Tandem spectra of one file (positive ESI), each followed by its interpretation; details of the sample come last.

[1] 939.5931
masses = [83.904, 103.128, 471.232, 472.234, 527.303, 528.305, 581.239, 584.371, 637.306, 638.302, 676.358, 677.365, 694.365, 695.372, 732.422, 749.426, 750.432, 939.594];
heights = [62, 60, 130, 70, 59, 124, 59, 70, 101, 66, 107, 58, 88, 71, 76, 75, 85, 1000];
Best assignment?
Not annotated. RT 617 s.

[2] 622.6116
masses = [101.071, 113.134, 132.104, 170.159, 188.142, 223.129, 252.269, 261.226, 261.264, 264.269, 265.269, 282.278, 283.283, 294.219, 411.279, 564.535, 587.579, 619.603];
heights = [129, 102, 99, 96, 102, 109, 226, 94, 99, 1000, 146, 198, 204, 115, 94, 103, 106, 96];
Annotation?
Main product ions: 264.269 C18H34N+, 252.269 C17H34N+. Lipid: Cer 18:1;O2/22:0 (C40H79NO3, [M+H]+). RT 687 s.

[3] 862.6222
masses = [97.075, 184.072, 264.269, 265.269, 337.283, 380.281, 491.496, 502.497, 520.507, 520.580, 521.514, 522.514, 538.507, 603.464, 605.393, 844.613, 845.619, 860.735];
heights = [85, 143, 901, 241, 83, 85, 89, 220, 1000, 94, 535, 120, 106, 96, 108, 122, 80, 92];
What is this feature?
Level 3: C46H87NO13 | [M+H]+ | Hex2Cer 18:1;O2/16:0 or isomer. (dihexosylceramide). RT 639 s.

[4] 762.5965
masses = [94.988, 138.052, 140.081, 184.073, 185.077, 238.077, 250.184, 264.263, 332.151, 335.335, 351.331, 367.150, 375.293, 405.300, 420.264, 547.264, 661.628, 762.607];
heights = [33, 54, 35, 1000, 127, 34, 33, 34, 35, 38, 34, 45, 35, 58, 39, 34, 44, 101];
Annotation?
Level 3: PC 34:0 | C42H84NO8P | [M+H]+. RT 537 s.

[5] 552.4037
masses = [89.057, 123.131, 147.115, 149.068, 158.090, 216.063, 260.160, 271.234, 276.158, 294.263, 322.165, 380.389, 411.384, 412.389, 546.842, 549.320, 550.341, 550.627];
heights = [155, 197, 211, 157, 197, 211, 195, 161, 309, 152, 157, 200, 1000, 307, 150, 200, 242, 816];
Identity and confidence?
Main product ions: 411.384 C26H51O3+, 380.389 C25H50NO+, 276.158 C16H22NO3+, 216.063 C5H15NO6P+. lysophosphatidylethanolamine; LPE 23:0; C28H58NO7P; [M+H]+. RT 557 s.

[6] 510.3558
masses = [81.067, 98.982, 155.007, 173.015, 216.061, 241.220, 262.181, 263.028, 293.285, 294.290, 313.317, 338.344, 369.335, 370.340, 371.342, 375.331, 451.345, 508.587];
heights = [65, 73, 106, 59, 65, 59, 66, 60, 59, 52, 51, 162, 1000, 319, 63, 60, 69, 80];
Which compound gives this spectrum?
Level 3: LPE 20:0 | C25H52NO7P | [M+H]+. The spectrum gives chain length, not branching or attachment site. RT 491 s.

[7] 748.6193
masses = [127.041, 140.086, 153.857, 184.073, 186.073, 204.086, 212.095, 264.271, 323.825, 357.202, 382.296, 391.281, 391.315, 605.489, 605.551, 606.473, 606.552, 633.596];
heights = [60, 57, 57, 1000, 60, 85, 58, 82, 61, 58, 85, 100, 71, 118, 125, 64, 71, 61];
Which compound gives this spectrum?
Fragment formulas: 605.551 C39H73O4+, 184.073 C5H15NO4P+. [M+H]+ of PC O-34:0, C42H86NO7P (rule-based lipid annotation). RT 559 s.

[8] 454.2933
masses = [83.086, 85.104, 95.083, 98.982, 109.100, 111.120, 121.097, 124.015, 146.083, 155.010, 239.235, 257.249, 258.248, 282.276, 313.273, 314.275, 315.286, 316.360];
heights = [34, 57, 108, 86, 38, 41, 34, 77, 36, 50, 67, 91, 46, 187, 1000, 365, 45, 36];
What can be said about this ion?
Fragment formulas: 313.273 C19H37O3+, 257.249 C16H33O2+. Level 3: LPE 16:0 | C21H44NO7P | [M+H]+. Branching and the place of the chain on the backbone are not determined. RT 401 s.

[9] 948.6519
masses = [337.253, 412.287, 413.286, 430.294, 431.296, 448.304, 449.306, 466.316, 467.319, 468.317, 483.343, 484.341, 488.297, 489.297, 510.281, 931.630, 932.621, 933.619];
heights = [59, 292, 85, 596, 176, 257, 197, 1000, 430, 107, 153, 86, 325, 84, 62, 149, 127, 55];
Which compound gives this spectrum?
The ion is C52H90N3O12+. This ion alone may not settle the call. (p = 0.95). RT 306 s.

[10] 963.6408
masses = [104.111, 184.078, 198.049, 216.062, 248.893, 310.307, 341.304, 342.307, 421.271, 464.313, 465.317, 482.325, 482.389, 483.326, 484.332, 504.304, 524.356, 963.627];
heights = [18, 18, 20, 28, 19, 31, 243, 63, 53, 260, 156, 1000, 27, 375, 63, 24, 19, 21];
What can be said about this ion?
The ion is C46H97N2O14P2+. Likely class: Glycerophospholipids. (p = 0.95). RT 448 s.

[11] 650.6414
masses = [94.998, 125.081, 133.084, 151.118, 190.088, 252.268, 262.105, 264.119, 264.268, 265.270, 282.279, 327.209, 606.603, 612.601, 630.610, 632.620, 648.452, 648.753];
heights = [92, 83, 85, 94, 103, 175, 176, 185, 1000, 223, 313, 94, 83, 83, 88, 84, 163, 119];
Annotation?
Main product ions: 282.279 C18H36NO+, 264.268 C18H34N+, 252.268 C17H34N+. Fragments are those of a ceramide. Mass fits Cer 18:1;O2/24:0, C42H83NO3, as [M+H]+. RT 716 s.

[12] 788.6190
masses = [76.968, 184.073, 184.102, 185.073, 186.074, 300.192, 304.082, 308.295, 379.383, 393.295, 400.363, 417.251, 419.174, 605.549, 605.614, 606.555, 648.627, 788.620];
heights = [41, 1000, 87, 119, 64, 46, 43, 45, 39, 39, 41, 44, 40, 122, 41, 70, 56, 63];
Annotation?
Lipid: PC 36:1 (C44H86NO8P, [M+H]+). RT 482 s.

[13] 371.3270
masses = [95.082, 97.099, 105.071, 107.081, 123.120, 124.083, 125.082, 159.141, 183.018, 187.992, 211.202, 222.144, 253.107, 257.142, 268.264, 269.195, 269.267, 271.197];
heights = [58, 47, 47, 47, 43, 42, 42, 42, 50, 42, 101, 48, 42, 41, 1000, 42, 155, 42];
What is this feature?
The ion is C21H43N2O3+. (p = 0.99). RT 369 s.

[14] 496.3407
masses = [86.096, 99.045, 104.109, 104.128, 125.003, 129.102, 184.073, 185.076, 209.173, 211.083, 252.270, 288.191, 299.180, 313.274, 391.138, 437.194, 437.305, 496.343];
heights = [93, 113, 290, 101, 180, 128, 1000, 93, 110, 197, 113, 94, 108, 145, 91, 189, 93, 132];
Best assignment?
The ion is C24H51NO7P+. (p = 0.98). RT 379 s.

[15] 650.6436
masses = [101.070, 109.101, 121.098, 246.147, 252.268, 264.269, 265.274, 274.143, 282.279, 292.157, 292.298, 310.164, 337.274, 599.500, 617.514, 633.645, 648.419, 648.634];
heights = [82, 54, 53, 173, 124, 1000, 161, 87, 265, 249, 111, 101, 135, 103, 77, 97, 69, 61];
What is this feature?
[M+H]+ of Cer 18:1;O2/24:0, C42H83NO3 (rule-based lipid annotation). RT 604 s.

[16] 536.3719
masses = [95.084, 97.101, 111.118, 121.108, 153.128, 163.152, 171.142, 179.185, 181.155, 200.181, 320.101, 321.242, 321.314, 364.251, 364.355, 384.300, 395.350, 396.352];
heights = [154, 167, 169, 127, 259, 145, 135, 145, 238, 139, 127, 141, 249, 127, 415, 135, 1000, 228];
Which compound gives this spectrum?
LPE 22:1, C27H54NO7P, [M+H]+; lysophosphatidylethanolamine by its class-specific fragments. RT 497 s.

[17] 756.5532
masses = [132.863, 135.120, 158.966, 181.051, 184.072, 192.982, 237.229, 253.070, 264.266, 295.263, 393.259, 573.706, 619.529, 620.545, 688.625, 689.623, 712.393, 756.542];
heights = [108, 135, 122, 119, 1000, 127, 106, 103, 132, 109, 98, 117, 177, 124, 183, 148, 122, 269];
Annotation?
Fragments are those of a phosphatidylcholine. Mass fits PC 34:3, C42H78NO8P, as [M+H]+. Only the total of carbons and double bonds is known. RT 787 s.

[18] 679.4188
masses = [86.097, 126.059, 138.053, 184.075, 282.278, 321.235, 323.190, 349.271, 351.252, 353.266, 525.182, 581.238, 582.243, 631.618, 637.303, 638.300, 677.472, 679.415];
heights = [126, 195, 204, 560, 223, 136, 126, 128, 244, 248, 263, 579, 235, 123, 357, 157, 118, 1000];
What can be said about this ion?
Unassigned. RT 514 s.

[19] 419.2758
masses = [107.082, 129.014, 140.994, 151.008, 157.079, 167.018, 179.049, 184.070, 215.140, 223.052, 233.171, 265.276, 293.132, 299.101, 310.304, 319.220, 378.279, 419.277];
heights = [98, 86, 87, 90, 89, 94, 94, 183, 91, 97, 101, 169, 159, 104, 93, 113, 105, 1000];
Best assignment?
Unassigned. RT 456 s.

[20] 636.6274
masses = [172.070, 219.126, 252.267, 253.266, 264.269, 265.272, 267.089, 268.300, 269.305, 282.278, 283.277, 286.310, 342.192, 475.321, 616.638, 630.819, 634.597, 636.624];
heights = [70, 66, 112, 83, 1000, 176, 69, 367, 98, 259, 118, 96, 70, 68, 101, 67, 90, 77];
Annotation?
Fragments: 282.278 C18H36NO+, 268.300 C18H38N+, 264.269 C18H34N+, 252.267 C17H34N+. Level 3: Cer 18:1;O2/23:0 | C41H81NO3 | [M+H]+. RT 660 s.

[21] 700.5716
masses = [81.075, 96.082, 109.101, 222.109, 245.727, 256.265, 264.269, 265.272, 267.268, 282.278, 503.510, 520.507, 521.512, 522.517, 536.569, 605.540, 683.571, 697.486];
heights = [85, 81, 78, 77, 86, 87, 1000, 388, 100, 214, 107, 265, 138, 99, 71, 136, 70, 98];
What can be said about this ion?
Fragment formulas: 520.507 C34H66NO2+, 282.278 C18H36NO+, 264.269 C18H34N+. Head-group and chain ions give hexosylceramide: HexCer 18:1;O2/16:0, C40H77NO8, [M+H]+. RT 677 s.

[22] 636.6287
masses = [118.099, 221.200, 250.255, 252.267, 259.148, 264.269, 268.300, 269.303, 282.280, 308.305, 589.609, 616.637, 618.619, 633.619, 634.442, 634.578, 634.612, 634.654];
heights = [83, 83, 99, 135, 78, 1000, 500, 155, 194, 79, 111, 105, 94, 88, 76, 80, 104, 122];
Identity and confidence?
Cer 18:1;O2/23:0, C41H81NO3, [M+H]+; ceramide by its class-specific fragments. RT 694 s.

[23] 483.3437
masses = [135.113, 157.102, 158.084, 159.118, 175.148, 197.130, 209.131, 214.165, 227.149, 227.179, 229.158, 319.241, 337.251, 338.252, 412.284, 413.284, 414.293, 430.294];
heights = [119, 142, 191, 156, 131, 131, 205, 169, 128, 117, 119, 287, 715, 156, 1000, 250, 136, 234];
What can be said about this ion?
Assigned ions: 412.284 C26H38NO3+, 337.251 C24H33O+. [M+NH4]+ of C26H43NO6: glycocholic acid, CC(CCC(=O)NCC(=O)O)C1CCC2C3C(O)CC4CC(O)CCC4(C)C3CC(O)C12C, or an isomer much like it. Likely class: Steroids and steroid derivatives. (p = 0.98). RT 301 s.
Chance of each structure for C26H43NO6 [M+NH4]+: glycocholic acid, CC(CCC(=O)NCC(=O)O)C1CCC2C3C(O)CC4CC(O)CCC4(C)C3CC(O)C12C 44%; CC(CCC(=O)NCC(=O)O)C1CCC2C3(O)CCC4CC(O)CCC4(C)C3CC(O)C12C 10%; CC(CCC(=O)NCC(=O)O)C1CCC2C3CC(O)C4CC(O)CCC4(C)C3CC(O)C12C 4%; something else 42%

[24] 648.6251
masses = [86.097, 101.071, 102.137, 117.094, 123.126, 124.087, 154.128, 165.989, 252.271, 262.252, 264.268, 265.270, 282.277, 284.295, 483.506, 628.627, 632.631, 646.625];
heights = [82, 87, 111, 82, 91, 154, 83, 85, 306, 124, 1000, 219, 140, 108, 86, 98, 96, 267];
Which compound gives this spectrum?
Fragments: 282.277 C18H36NO+, 264.268 C18H34N+. Level 3: Cer 18:1;O2/24:1 | C42H81NO3 | [M+H]+. RT 782 s.

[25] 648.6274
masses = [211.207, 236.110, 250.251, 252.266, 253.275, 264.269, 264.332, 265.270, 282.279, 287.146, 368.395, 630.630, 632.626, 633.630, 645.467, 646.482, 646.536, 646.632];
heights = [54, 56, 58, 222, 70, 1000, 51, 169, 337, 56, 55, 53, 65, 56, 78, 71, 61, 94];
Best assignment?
[M+H]+ of Cer 18:1;O2/24:1, C42H81NO3 (rule-based lipid annotation). RT 669 s.

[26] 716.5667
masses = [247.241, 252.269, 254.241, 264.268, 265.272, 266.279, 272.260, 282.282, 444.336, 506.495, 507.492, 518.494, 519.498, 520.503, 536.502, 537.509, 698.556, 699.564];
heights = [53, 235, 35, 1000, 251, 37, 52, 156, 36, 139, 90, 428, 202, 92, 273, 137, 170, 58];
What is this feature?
Likely formula C40H77NO9 ([M+H]+, ion C40H78NO9+). Likely class: Sphingolipids. (p = 0.99). RT 654 s.

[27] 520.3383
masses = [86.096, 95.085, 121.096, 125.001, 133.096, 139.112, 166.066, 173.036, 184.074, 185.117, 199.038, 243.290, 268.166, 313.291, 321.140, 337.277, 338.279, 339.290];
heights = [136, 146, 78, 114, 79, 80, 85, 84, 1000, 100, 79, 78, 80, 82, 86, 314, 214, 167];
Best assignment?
Main product ions: 339.290 C21H39O3+, 184.074 C5H15NO4P+, 95.085 C7H11+. Level 3: LPC 18:2 | C26H50NO7P | [M+H]+. RT 383 s.

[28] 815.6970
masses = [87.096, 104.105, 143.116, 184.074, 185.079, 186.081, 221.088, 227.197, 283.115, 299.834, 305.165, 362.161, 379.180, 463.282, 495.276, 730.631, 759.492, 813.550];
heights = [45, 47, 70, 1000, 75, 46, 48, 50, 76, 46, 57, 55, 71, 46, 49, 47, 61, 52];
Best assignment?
[M+H]+ of SM 42:1;O2, C47H95N2O6P (rule-based lipid annotation). RT 676 s.

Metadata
Organism listed for the study: Pseudomonas aeruginosa group
MS platform: maXis
Sample metadata: material: sputum culture in artificial CF medium; health: cystic fibrosis; setting: pH 5
Dataset: WinCF pH Experiments
